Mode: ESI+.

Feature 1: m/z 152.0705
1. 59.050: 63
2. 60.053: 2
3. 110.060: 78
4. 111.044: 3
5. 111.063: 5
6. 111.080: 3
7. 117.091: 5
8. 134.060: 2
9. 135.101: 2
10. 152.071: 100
Composition C8H10NO2+; not identified further. It comes off at 0.7 min.
Peak formulas, by exact mass: 59.050 C3H7O+; 110.060 C6H8NO+; 152.071 C8H10NO2+ precursor

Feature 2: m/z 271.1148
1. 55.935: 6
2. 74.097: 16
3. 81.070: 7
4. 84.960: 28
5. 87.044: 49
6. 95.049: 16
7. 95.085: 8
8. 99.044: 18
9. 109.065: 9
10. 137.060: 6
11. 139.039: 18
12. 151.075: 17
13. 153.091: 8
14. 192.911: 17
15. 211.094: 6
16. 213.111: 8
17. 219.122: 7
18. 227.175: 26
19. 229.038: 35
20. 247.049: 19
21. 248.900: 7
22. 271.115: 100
Composition C11H20NaO6+; not identified further. Another ion of the same compound would help confirm this. It comes off at 1.4 min.
Peak formulas, by exact mass: 81.070 C6H9+; 87.044 C4H7O2+; 95.049 C6H7O+; 95.085 C7H11+; 99.044 C5H7O2+; 109.065 C7H9O+; 137.060 C8H9O2+; 139.039 C7H7O3+; 151.075 C9H11O2+; 153.091 C9H13O2+; 211.094 C9H16NaO4+; 213.111 C11H17O4+; 219.122 C10H19O5+; 271.115 C11H20NaO6+ precursor

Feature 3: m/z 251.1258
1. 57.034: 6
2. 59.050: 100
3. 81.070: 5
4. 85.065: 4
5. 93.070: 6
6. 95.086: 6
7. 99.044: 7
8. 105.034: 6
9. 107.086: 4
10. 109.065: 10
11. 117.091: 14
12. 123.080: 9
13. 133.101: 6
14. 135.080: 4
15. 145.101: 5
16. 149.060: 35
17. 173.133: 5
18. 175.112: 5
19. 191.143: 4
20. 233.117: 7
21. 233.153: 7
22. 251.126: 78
Composition C12H20NaO4+; not identified further. Another ion of the same compound would help confirm this. It comes off at 2.2 min.
Peak formulas, by exact mass: 57.034 C3H5O+; 59.050 C3H7O+; 81.070 C6H9+; 85.065 C5H9O+; 93.070 C7H9+; 95.086 C7H11+; 99.044 C5H7O2+; 105.034 C7H5O+; 107.086 C8H11+; 109.065 C7H9O+; 117.091 C6H13O2+; 123.080 C8H11O+; 133.101 C10H13+; 135.080 C9H11O+; 145.101 C11H13+; 149.060 C9H9O2+; 175.112 C12H15O+; 251.126 C12H20NaO4+ precursor

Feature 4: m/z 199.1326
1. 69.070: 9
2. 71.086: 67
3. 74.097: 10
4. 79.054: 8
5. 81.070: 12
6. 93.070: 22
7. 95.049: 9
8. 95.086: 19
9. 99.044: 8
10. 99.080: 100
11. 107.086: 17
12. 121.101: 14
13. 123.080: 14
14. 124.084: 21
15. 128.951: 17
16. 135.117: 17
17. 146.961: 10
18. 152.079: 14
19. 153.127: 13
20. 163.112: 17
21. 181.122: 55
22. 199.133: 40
Composition C11H19O3+; not identified further. It comes off at 2.6 min.
Peak formulas, by exact mass: 69.070 C5H9+; 71.086 C5H11+; 79.054 C6H7+; 81.070 C6H9+; 93.070 C7H9+; 95.049 C6H7O+; 95.086 C7H11+; 99.044 C5H7O2+; 99.080 C6H11O+; 107.086 C8H11+; 121.101 C9H13+; 123.080 C8H11O+; 135.117 C10H15+; 153.127 C10H17O+; 163.112 C11H15O+; 181.122 C11H17O2+; 199.133 C11H19O3+ precursor

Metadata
Organism or sample type: Homo sapiens
Mass spectrometer: Q Exactive
Time: day 6
Extract: ethanol-water (9:1)
Material: oral cavity swab
Method: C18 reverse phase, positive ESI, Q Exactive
